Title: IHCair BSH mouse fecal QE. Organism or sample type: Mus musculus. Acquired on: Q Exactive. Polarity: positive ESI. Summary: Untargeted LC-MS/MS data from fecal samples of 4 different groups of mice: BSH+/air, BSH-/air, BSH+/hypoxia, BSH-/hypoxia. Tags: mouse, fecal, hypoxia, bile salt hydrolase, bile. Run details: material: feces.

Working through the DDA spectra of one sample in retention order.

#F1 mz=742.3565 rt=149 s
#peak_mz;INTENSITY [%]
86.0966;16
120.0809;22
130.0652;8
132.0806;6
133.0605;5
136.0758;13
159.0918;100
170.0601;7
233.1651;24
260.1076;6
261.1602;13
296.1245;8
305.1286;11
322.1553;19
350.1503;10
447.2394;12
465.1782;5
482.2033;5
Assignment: C39H48N7O8+; most likely C39H47N7O8 as [M+H]+. No structure assigned. Confidence 0.99.
Peak formulas, by exact mass: 86.0966 = C5H12N+ | 120.0809 = C8H10N+ | 130.0652 = C9H8N+ | 132.0806 = C9H10N+ | 133.0605 = C4H9N2O3+ | 136.0758 = C8H10NO+ | 159.0918 = C10H11N2+ | 170.0601 = C11H8NO+ | 233.1651 = C14H21N2O+ | 260.1076 = C18H14NO+ | 261.1602 = C15H21N2O2+ | 296.1245 = C13H18N3O5+ | 305.1286 = C19H17N2O2+ | 322.1553 = C19H20N3O2+ | 350.1503 = C20H20N3O3+ | 465.1782 = C24H25N4O6+ | 482.2033 = C24H28N5O6+

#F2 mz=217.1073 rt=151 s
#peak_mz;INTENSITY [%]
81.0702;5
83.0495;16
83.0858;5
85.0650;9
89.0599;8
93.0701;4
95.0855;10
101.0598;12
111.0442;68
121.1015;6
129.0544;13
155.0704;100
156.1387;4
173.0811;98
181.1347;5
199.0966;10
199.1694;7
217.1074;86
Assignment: Ion formula C10H17O5+; adduct and structure open. Confidence 0.99.
Peak formulas, by exact mass: 81.0702 = C6H9+ (C4H8O5 lost) | 83.0495 = C5H7O+ (C5H10O4 lost) | 83.0858 = C6H11+ (C4H6O5 lost) | 85.0650 = C5H9O+ (C5H8O4 lost) | 89.0599 = C4H9O2+ (C6H8O3 lost) | 95.0855 = C7H11+ (C3H6O5 lost) | 101.0598 = C5H9O2+ (C5H8O3 lost) | 111.0442 = C6H7O2+ (C4H10O3 lost) | 121.1015 = C9H13+ (CH4O5 lost) | 129.0544 = C6H9O3+ (C4H8O2 lost) | 155.0704 = C8H11O3+ (C2H6O2 lost) | 173.0811 = C8H13O4+ (C2H4O lost) | 199.0966 = C10H15O4+ (H2O lost) | 217.1074 = C10H17O5+ precursor

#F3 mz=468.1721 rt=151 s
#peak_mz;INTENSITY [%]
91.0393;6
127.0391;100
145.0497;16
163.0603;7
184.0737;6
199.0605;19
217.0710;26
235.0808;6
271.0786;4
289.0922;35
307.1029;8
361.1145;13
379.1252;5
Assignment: Ion formula probably C18H30NO13+. Confidence 0.76.
Peak formulas, by exact mass: 91.0393 = C3H7O3+ | 127.0391 = C6H7O3+ | 145.0497 = C6H9O4+ | 163.0603 = C6H11O5+ | 199.0605 = C9H11O5+ | 217.0710 = C9H13O6+ | 235.0808 = C9H15O7+ | 289.0922 = C12H17O8+ (C6H13NO5 lost) | 307.1029 = C12H19O9+ (C6H11NO4 lost) | 361.1145 = C15H21O10+ (C3H9NO3 lost) | 379.1252 = C15H23O11+ (C3H7NO2 lost)

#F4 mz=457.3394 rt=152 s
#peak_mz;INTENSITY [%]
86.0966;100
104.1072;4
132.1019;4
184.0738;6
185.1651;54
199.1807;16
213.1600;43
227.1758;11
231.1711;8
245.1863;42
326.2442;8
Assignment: C23H45N4O5+; most likely C23H44N4O5 as [M+H]+. No structure assigned. Confidence 0.98.
Peak formulas, by exact mass: 86.0966 = C5H12N+ | 185.1651 = C10H21N2O+ | 199.1807 = C11H23N2O+ | 213.1600 = C11H21N2O2+ | 227.1758 = C12H23N2O2+ | 231.1711 = C11H23N2O3+ | 245.1863 = C12H25N2O3+ | 326.2442 = C17H32N3O3+ (C6H13NO2 lost)

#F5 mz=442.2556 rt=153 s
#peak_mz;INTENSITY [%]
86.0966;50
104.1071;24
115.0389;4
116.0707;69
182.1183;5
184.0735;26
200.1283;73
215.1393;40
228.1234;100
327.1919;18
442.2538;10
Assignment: C21H36N3O7+; most likely C21H35N3O7 as [M+H]+. No structure assigned. Class: Carboxylic acids and derivatives. Confidence 0.98.
Structure candidates for C21H35N3O7 [M+H]+, most likely first: CC(C)CC(NC(=O)CCCC(=O)O)C(=O)NC(C(=O)N1CCCC1C(=O)O)C(C)C (in silico), p=7% | CCC(C)C(NC(=O)CCCC(=O)O)C(=O)NC(C(=O)N1CCCC1C(=O)O)C(C)C (in silico), p=4% | COC(=O)CCC(=O)NC(CC(C)C)C(=O)NC(C(=O)N1CCCC1C(=O)O)C(C)C, p=4% | none of these, p=85%
Peak formulas, by exact mass: 86.0966 = C5H12N+ | 104.1071 = C5H14NO+ | 116.0707 = C5H10NO2+ | 182.1183 = C10H16NO2+ | 184.0735 = C9H12O4+• | 200.1283 = C10H18NO3+ | 215.1393 = C10H19N2O3+ | 228.1234 = C11H18NO4+ | 327.1919 = C16H27N2O5+ (C5H9NO2 lost) | 442.2538 = C21H36N3O7+ precursor

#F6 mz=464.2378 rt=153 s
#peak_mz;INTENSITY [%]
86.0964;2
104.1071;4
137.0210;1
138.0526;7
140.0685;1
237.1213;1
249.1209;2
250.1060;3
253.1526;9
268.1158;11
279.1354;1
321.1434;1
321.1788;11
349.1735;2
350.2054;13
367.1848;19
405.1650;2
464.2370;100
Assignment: C21H35N3NaO7+; most likely C21H35N3O7 as [M+Na]+. No structure assigned. Class: Carboxylic acids and derivatives. Confidence 0.97.
Structure candidates for C21H35N3O7 [M+Na]+, most likely first: CC(C)CC(NC(=O)CCCC(=O)O)C(=O)NC(C(=O)N1CCCC1C(=O)O)C(C)C (in silico), p=17% | COC(=O)CCC(=O)NC(CC(C)C)C(=O)NC(C(=O)N1CCCC1C(=O)O)C(C)C, p=4% | CCC(C)C(NC(=O)CCCC(=O)O)C(=O)NC(C(=O)N1CCCC1C(=O)O)C(C)C (in silico), p=3% | none of these, p=76%
Peak formulas, by exact mass: 86.0964 = C5H12N+ | 104.1071 = C5H14NO+ | 137.0210 = C5H6NaO3+ | 138.0526 = C5H9NNaO2+ | 140.0685 = C5H11NNaO2+ | 237.1213 = C10H18N2NaO3+ | 249.1209 = C11H18N2NaO3+ | 250.1060 = C11H17NNaO4+ | 253.1526 = C11H22N2NaO3+ | 268.1158 = C11H19NNaO5+ (C10H16N2O2 lost) | 279.1354 = C14H19N2O4+ (C7H16NNaO3 lost) | 321.1434 = C14H22N2NaO5+ (C7H13NO2 lost) | 321.1788 = C15H26N2NaO4+ (C6H9NO3 lost) | 349.1735 = C16H26N2NaO5+ (C5H9NO2 lost) | 350.2054 = C16H29N3NaO4+ (C5H6O3 lost) | 367.1848 = C16H28N2NaO6+ (C5H7NO lost) | 405.1650 = C18H26N2NaO7+ (C3H9N lost) | 464.2370 = C21H35N3NaO7+ precursor

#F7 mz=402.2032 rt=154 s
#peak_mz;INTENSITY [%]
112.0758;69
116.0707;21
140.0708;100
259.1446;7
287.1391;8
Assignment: C21H28N3O5+; most likely C21H27N3O5 as [M+H]+. No structure assigned. Class: Polypeptides. Confidence 1.00.
Structure candidates for C21H27N3O5 [M+H]+, most likely first: CC(=O)N1CCCC1C(=O)NC(Cc1ccccc1)C(=O)N1CCCC1C(=O)O (in silico), p=20% | none of these, p=80%
Peak formulas, by exact mass: 112.0758 = C6H10NO+ | 116.0707 = C5H10NO2+ | 140.0708 = C7H10NO2+ | 259.1446 = C15H19N2O2+ (C6H9NO3 lost) | 287.1391 = C16H19N2O3+ (C5H9NO2 lost)

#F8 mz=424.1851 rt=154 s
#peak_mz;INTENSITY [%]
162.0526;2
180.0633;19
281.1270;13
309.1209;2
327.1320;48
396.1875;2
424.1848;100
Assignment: C21H27N3NaO5+; most likely C21H27N3O5 as [M+Na]+. No structure assigned. Confidence 0.98.
Structure candidates for C21H27N3O5 [M+Na]+, most likely first: CC(=O)N1CCCC1C(=O)NC(Cc1ccccc1)C(=O)N1CCCC1C(=O)O (in silico), p=21% | none of these, p=79%
Peak formulas, by exact mass: 162.0526 = C7H9NNaO2+ | 180.0633 = C7H11NNaO3+ | 281.1270 = C15H18N2NaO2+ (C6H9NO3 lost) | 309.1209 = C16H18N2NaO3+ (C5H9NO2 lost) | 327.1320 = C16H20N2NaO4+ (C5H7NO lost) | 424.1848 = C21H27N3NaO5+ precursor

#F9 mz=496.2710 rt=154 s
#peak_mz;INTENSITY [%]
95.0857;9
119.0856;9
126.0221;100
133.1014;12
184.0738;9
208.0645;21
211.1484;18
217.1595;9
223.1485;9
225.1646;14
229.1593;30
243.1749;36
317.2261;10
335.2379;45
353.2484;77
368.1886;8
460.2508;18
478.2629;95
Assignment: Ion formula C26H42NO6S+; adduct and structure open. Class: Steroids and steroid derivatives. Confidence 1.00.
Peak formulas, by exact mass: 95.0857 = C7H11+ | 119.0856 = C9H11+ | 126.0221 = C2H8NO3S+ | 133.1014 = C10H13+ | 208.0645 = C7H14NO4S+ | 211.1484 = C16H19+ | 217.1595 = C15H21O+ | 223.1485 = C17H19+ | 225.1646 = C17H21+ | 229.1593 = C16H21O+ | 243.1749 = C17H23O+ | 317.2261 = C24H29+ (C2H13NO6S lost) | 335.2379 = C24H31O+ (C2H11NO5S lost) | 353.2484 = C24H33O2+ (C2H9NO4S lost) | 368.1886 = C19H30NO4S+ (C7H12O2 lost) | 460.2508 = C26H38NO4S+ (2 H2O lost) | 478.2629 = C26H40NO5S+ (H2O lost)

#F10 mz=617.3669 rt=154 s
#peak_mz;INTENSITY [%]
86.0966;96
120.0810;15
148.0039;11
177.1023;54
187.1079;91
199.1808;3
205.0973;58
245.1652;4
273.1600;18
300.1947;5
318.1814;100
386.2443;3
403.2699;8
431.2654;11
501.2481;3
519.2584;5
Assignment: C31H49N6O7+; most likely C31H48N6O7 as [M+H]+. No structure assigned. Class: Polypeptides. Confidence 0.93.
Peak formulas, by exact mass: 86.0966 = C5H12N+ | 120.0810 = C8H10N+ | 177.1023 = C10H13N2O+ | 187.1079 = C8H15N2O3+ | 205.0973 = C11H13N2O2+ | 245.1652 = C15H21N2O+ | 273.1600 = C16H21N2O2+ | 318.1814 = C17H24N3O3+ | 431.2654 = C23H35N4O4+ (C8H14N2O3 lost) | 519.2584 = C24H35N6O7+ (C7H14 lost)

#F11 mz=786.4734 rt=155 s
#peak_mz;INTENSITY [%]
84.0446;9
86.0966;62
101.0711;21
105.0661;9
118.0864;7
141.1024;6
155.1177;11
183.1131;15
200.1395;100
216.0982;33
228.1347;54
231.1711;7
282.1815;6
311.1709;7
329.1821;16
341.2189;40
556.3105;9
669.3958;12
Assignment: C35H64N9O11+; most likely C35H63N9O11 as [M+H]+. No structure assigned. Class: Carboxylic acids and derivatives. Confidence 0.92.
Peak formulas, by exact mass: 84.0446 = C4H6NO+ | 86.0966 = C5H12N+ | 101.0711 = C4H9N2O+ | 105.0661 = C3H9N2O2+ | 118.0864 = C5H12NO2+ | 141.1024 = C7H13N2O+ | 155.1177 = C8H15N2O+ | 183.1131 = C9H15N2O2+ | 200.1395 = C9H18N3O2+ | 216.0982 = C8H14N3O4+ | 228.1347 = C10H18N3O3+ | 231.1711 = C11H23N2O3+ | 282.1815 = C14H24N3O3+

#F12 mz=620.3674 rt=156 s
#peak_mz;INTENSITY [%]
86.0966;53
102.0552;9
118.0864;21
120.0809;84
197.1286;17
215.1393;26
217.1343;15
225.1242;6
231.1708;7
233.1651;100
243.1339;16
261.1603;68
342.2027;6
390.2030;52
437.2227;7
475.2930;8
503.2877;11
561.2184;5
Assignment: C31H50N5O8+; most likely C31H49N5O8 as [M+H]+. No structure assigned. Confidence 0.98.
Structure candidates for C31H49N5O8 [M+H]+, most likely first: CCC(C)C(NC(=O)C(N)Cc1ccccc1)C(=O)NC(CCC(=O)O)C(=O)NC(C(=O)NC(C(=O)O)C(C)C)C(C)CC (in silico), p=11% | CC(C)CC(NC(=O)C(N)Cc1ccccc1)C(=O)NC(CCC(=O)O)C(=O)NC(CC(C)C)C(=O)NC(C(=O)O)C(C)C (in silico), p=3% | CCC(C)C(NC(=O)C(CCC(=O)O)NC(=O)C(CC(C)C)NC(=O)C(N)Cc1ccccc1)C(=O)NC(C(=O)O)C(C)C (in silico), p=3% | none of these, p=83%
Peak formulas, by exact mass: 86.0966 = C5H12N+ | 102.0552 = C4H8NO2+ | 118.0864 = C5H12NO2+ | 120.0809 = C8H10N+ | 197.1286 = C10H17N2O2+ | 215.1393 = C10H19N2O3+ | 217.1343 = C13H17N2O+ | 225.1242 = C11H17N2O3+ | 231.1708 = C11H23N2O3+ | 233.1651 = C14H21N2O+ | 243.1339 = C11H19N2O4+ | 261.1603 = C15H21N2O2+ | 342.2027 = C16H28N3O5+ | 390.2030 = C20H28N3O5+ | 475.2930 = C25H39N4O5+ (C6H11NO3 lost) | 503.2877 = C26H39N4O6+ (C5H11NO2 lost)

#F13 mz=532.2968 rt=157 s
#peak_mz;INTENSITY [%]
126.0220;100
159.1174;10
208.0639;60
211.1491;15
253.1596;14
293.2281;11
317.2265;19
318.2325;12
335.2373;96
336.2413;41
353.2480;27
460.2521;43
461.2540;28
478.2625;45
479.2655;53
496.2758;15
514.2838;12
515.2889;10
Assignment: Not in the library, but it fragments like a known compound (CC(CCC(=O)NCCS(=O)(=O)O)C1CCC2C3C(O)CC4CC(=O)CCC4(C)C3CC(O)C12C) offset by +18.0106 = +H2O. That gives C26H46NO8S+. The scaffold is a hypothesis.
Peak formulas, by exact mass: 126.0220 = C2H8NO3S+ | 159.1174 = C12H15+ | 208.0639 = C7H14NO4S+ | 211.1491 = C16H19+ | 253.1596 = C18H21O+ | 317.2265 = C24H29+ | 335.2373 = C24H31O+ (C2H15NO7S lost) | 353.2480 = C24H33O2+ (C2H13NO6S lost) | 460.2521 = C26H38NO4S+ (H8O4 lost) | 478.2625 = C26H40NO5S+ (3 H2O lost)

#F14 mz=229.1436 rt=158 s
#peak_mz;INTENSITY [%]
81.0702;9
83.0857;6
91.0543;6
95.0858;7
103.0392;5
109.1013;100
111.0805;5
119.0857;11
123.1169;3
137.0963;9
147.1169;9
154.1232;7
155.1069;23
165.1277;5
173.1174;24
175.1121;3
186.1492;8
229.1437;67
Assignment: C12H21O4+; most likely C12H20O4 as [M+H]+. No structure assigned. Confidence 0.90.
Peak formulas, by exact mass: 81.0702 = C6H9+ (C6H12O4 lost) | 83.0857 = C6H11+ (C6H10O4 lost) | 91.0543 = C7H7+ (C5H14O4 lost) | 95.0858 = C7H11+ (C5H10O4 lost) | 103.0392 = C4H7O3+ (C8H14O lost) | 109.1013 = C8H13+ (C4H8O4 lost) | 111.0805 = C7H11O+ (C5H10O3 lost) | 119.0857 = C9H11+ (C3H10O4 lost) | 137.0963 = C9H13O+ (C3H8O3 lost) | 147.1169 = C11H15+ (CH6O4 lost) | 155.1069 = C9H15O2+ (C3H6O2 lost) | 165.1277 = C11H17O+ (CH2O2 + H2O lost) | 173.1174 = C9H17O3+ (C3H4O lost) | 229.1437 = C12H21O4+ precursor

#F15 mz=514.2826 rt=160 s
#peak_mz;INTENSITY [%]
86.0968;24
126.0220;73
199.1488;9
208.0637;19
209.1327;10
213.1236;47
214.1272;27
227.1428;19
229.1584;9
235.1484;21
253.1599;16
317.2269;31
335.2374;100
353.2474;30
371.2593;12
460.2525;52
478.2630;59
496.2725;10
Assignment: Ion formula C26H44NO7S+; adduct and structure open. Class: Steroids and steroid derivatives. Confidence 1.00.
Peak formulas, by exact mass: 86.0968 = C5H12N+ | 126.0220 = C2H8NO3S+ | 199.1488 = C15H19+ | 208.0637 = C7H14NO4S+ | 209.1327 = C16H17+ | 214.1272 = C11H20NOS+ | 227.1428 = C16H19O+ | 229.1584 = C16H21O+ | 235.1484 = C18H19+ | 253.1599 = C18H21O+ | 317.2269 = C24H29+ (C2H15NO7S lost) | 335.2374 = C24H31O+ (C2H13NO6S lost) | 353.2474 = C24H33O2+ (C2H11NO5S lost) | 371.2593 = C24H35O3+ (C2H9NO4S lost) | 460.2525 = C26H38NO4S+ (3 H2O lost) | 478.2630 = C26H40NO5S+ (2 H2O lost) | 496.2725 = C26H42NO6S+ (H2O lost)

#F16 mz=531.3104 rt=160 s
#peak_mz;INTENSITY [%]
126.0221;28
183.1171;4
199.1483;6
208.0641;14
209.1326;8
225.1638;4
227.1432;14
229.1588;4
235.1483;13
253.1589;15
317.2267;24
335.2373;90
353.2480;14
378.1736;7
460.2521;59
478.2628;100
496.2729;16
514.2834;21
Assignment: C26H47N2O7S+; most likely C26H43NO7S as [M+NH4]+. No structure assigned. Class: Steroids and steroid derivatives. Confidence 0.98.
Structure candidates for C26H43NO7S [M+NH4]+, most likely first: 7-oxo-taurodeoxycholate, CC(CCC(=O)NCCS(=O)(=O)O)C1CCC2C3C(=O)CC4CC(O)CCC4(C)C3CC(O)C12C, p=44% | none of these, p=56%
Peak formulas, by exact mass: 126.0221 = C2H8NO3S+ | 199.1483 = C15H19+ | 208.0641 = C7H14NO4S+ | 225.1638 = C17H21+ | 227.1432 = C16H19O+ | 460.2521 = C26H38NO4S+ (H9NO3 lost) | 478.2628 = C26H40NO5S+ (2 H2O + NH3 lost) | 496.2729 = C26H42NO6S+ (H2O + NH3 lost) | 514.2834 = C26H44NO7S+ (NH3 lost)

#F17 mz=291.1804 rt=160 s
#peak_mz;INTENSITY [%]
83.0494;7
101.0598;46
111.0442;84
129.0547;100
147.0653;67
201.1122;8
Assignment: C14H27O6+; most likely C14H26O6 as [M+H]+. No structure assigned. Class: Fatty Acyls. Confidence 0.99.
Peak formulas, by exact mass: 83.0494 = C5H7O+ | 101.0598 = C5H9O2+ (C9H18O4 lost) | 111.0442 = C6H7O2+ (C8H20O4 lost) | 129.0547 = C6H9O3+ (C8H18O3 lost) | 147.0653 = C6H11O4+ (C8H16O2 lost) | 201.1122 = C10H17O4+ (C4H10O2 lost)

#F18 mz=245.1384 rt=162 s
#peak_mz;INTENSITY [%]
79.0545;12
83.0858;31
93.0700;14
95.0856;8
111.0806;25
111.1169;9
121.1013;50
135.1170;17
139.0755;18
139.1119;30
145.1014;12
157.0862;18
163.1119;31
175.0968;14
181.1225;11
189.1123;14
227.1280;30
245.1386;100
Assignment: C12H21O5+; most likely C12H20O5 as [M+H]+. No structure assigned. Confidence 0.90.
Structure candidates for C12H20O5 [M+H]+, most likely first: Pandangolide 1a, CC1CCCCCC(O)C(=O)C(O)CC(=O)O1, p=9% | 6-[5-(carboxymethyl)oxolan-2-yl]hexanoic acid, O=C(O)CCCCCC1CCC(CC(=O)O)O1, p=5% | O=C(O)CCCCCCCC1OC(=O)CC1O, p=3% | none of these, p=83%
Peak formulas, by exact mass: 79.0545 = C6H7+ (C6H14O5 lost) | 83.0858 = C6H11+ (C6H10O5 lost) | 93.0700 = C7H9+ (C5H12O5 lost) | 95.0856 = C7H11+ (C5H10O5 lost) | 111.0806 = C7H11O+ (C5H10O4 lost) | 111.1169 = C8H15+ (C4H6O5 lost) | 121.1013 = C9H13+ (C3H8O5 lost) | 135.1170 = C10H15+ (C2H6O5 lost) | 139.0755 = C8H11O2+ (C4H10O3 lost) | 139.1119 = C9H15O+ (C3H6O4 lost) | 145.1014 = C11H13+ (CH8O5 lost) | 157.0862 = C8H13O3+ (C4H8O2 lost) | 163.1119 = C11H15O+ (CH6O4 lost) | 175.0968 = C8H15O4+ (C4H6O lost) | 181.1225 = C11H17O2+ (CH2O2 + H2O lost) | 189.1123 = C9H17O4+ (C3H4O lost) | 227.1280 = C12H19O4+ (H2O lost) | 245.1386 = C12H21O5+ precursor

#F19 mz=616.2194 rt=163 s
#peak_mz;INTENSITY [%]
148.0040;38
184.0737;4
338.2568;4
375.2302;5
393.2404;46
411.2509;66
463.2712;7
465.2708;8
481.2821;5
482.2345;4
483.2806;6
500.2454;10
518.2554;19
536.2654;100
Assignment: Unknown.

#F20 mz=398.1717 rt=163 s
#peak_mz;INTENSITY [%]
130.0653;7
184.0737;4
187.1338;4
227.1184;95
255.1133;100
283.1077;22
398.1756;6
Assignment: C21H24N3O5+; most likely C21H23N3O5 as [M+H]+. No structure assigned. Class: Carboxylic acids and derivatives. Confidence 0.95.
Peak formulas, by exact mass: 130.0653 = C9H8N+ | 227.1184 = C14H15N2O+ (C7H9NO4 lost) | 255.1133 = C15H15N2O2+ (C6H9NO3 lost) | 283.1077 = C16H15N2O3+ (C5H9NO2 lost) | 398.1756 = C21H24N3O5+ precursor

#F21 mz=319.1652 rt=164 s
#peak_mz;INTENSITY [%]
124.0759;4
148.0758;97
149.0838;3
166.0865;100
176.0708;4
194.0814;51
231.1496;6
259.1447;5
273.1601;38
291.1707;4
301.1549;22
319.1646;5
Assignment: Ion formula C17H23N2O4+; adduct and structure open. Confidence 1.00.
Peak formulas, by exact mass: 148.0758 = C9H10NO+ (C8H13NO3 lost) | 166.0865 = C9H12NO2+ (C8H11NO2 lost) | 176.0708 = C10H10NO2+ (C7H13NO2 lost) | 194.0814 = C10H12NO3+ (C7H11NO lost) | 231.1496 = C14H19N2O+ (C3H4O3 lost) | 259.1447 = C15H19N2O2+ (C2H4O2 lost) | 273.1601 = C16H21N2O2+ (CH2O2 lost) | 301.1549 = C17H21N2O3+ (H2O lost) | 319.1646 = C17H23N2O4+ precursor

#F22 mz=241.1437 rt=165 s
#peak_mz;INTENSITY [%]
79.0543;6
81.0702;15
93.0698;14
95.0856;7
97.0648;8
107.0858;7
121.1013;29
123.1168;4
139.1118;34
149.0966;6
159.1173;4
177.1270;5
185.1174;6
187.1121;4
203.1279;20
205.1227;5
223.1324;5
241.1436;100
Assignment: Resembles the [M+H-H2O]+ spectrum of Sebacic acid (O=C(O)CCCCCCCCC(=O)O, m/z 185.1172); the precursor differs by +C3H4O. Ion formula C13H21O4+. The formula is firmer than the structure.
Peak formulas, by exact mass: 79.0543 = C6H7+ (C7H14O4 lost) | 81.0702 = C6H9+ (C7H12O4 lost) | 93.0698 = C7H9+ (C6H12O4 lost) | 95.0856 = C7H11+ (C6H10O4 lost) | 97.0648 = C6H9O+ (C7H12O3 lost) | 107.0858 = C8H11+ (C5H10O4 lost) | 121.1013 = C9H13+ (C4H8O4 lost) | 139.1118 = C9H15O+ (C4H6O3 lost) | 149.0966 = C10H13O+ (C3H8O3 lost) | 177.1270 = C12H17O+ (CH2O2 + H2O lost) | 187.1121 = C13H15O+ (3 H2O lost) | 205.1227 = C13H17O2+ (2 H2O lost) | 223.1324 = C13H19O3+ (H2O lost) | 241.1436 = C13H21O4+ precursor

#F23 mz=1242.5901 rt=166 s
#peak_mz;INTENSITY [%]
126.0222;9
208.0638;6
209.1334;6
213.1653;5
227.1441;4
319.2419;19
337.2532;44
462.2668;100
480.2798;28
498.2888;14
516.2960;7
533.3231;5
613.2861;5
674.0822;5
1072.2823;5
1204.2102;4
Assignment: Not annotated.

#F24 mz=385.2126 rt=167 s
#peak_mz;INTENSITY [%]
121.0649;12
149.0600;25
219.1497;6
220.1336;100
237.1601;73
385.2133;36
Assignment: Ion formula C22H29N2O4+; adduct and structure open. Confidence 0.99.
Peak formulas, by exact mass: 121.0649 = C8H9O+ | 149.0600 = C9H9O2+ | 219.1497 = C13H19N2O+ (C9H10O3 lost) | 220.1336 = C13H18NO2+ (C9H11NO2 lost) | 237.1601 = C13H21N2O2+ (C9H8O2 lost) | 385.2133 = C22H29N2O4+ precursor

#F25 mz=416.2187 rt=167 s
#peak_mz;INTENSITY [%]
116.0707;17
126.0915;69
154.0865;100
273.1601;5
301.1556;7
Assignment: C22H30N3O5+; most likely C22H29N3O5 as [M+H]+. No structure assigned. Confidence 1.00.
Peak formulas, by exact mass: 116.0707 = C5H10NO2+ | 126.0915 = C7H12NO+ | 154.0865 = C8H12NO2+ | 273.1601 = C16H21N2O2+ (C6H9NO3 lost) | 301.1556 = C17H21N2O3+ (C5H9NO2 lost)

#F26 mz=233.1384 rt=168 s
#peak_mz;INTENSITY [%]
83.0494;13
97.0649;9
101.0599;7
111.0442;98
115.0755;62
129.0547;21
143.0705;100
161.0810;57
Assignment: C11H21O5+; most likely C11H20O5 as [M+H]+. No structure assigned. Confidence 1.00.
Structure candidates for C11H20O5 [M+H]+, most likely first: 6-O-(4-hydroxybutyl) 1-O-methyl hexanedioate, COC(=O)CCCCC(=O)OCCCCO, p=26% | 7-(4-hydroxybutoxy)-7-oxoheptanoic acid, O=C(O)CCCCCC(=O)OCCCCO, p=16% | neopentyl glycol adipate, CC(C)(CO)COC(=O)CCCCC(=O)O, p=3% | none of these, p=55%
Peak formulas, by exact mass: 83.0494 = C5H7O+ (C6H14O4 lost) | 97.0649 = C6H9O+ (C5H12O4 lost) | 101.0599 = C5H9O2+ (C6H12O3 lost) | 111.0442 = C6H7O2+ (C5H14O3 lost) | 115.0755 = C6H11O2+ (C5H10O3 lost) | 129.0547 = C6H9O3+ (C5H12O2 lost) | 143.0705 = C7H11O3+ (C4H10O2 lost) | 161.0810 = C7H13O4+ (C4H8O lost)

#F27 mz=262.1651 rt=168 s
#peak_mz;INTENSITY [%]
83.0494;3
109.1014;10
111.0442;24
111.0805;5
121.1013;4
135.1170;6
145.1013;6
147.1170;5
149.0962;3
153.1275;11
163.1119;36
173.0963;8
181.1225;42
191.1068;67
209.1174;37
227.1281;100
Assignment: C12H24NO5+; most likely C12H20O5 as [M+NH4]+. No structure assigned. Confidence 0.99.
Structure candidates for C12H20O5 [M+NH4]+, most likely first: 4-Oxododecanedioic acid, O=C(O)CCCCCCCC(=O)CCC(=O)O, p=30% | 6-Oxododecanedioic acid, O=C(O)CCCCCC(=O)CCCCC(=O)O, p=4% | none of these, p=66%
Peak formulas, by exact mass: 109.1014 = C8H13+ (C4H11NO5 lost) | 111.0442 = C6H7O2+ (C6H17NO3 lost) | 111.0805 = C7H11O+ (C5H13NO4 lost) | 121.1013 = C9H13+ (C3H11NO5 lost) | 135.1170 = C10H15+ (C2H9NO5 lost) | 145.1013 = C11H13+ (CH11NO5 lost) | 147.1170 = C11H15+ (CH9NO5 lost) | 153.1275 = C10H17O+ (C2H7NO4 lost) | 163.1119 = C11H15O+ (CH9NO4 lost) | 173.0963 = C12H13O+ (H11NO4 lost) | 181.1225 = C11H17O2+ (CH7NO3 lost) | 191.1068 = C12H15O2+ (H9NO3 lost) | 209.1174 = C12H17O3+ (2 H2O + NH3 lost) | 227.1281 = C12H19O4+ (H2O + NH3 lost)

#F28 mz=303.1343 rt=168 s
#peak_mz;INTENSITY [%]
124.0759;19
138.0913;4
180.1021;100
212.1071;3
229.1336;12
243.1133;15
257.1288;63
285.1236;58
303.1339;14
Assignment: Ion formula C16H19N2O4+; adduct and structure open. Confidence 0.99.
Peak formulas, by exact mass: 124.0759 = C7H10NO+ (C9H9NO3 lost) | 138.0913 = C8H12NO+ (C8H7NO3 lost) | 180.1021 = C10H14NO2+ (C6H5NO2 lost) | 229.1336 = C14H17N2O+ (C2H2O3 lost) | 243.1133 = C14H15N2O2+ (C2H4O2 lost) | 257.1288 = C15H17N2O2+ (CH2O2 lost) | 285.1236 = C16H17N2O3+ (H2O lost) | 303.1339 = C16H19N2O4+ precursor

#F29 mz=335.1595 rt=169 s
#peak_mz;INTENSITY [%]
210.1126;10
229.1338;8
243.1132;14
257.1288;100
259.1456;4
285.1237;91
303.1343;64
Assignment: C17H23N2O5+; most likely C17H22N2O5 as [M+H]+. No structure assigned. Confidence 0.92.
Peak formulas, by exact mass: 210.1126 = C11H16NO3+ (C6H7NO2 lost) | 229.1338 = C14H17N2O+ (C3H6O4 lost) | 243.1132 = C14H15N2O2+ (C3H8O3 lost) | 257.1288 = C15H17N2O2+ (C2H6O3 lost) | 285.1237 = C16H17N2O3+ (CH6O2 lost) | 303.1343 = C16H19N2O4+ (CH4O lost)
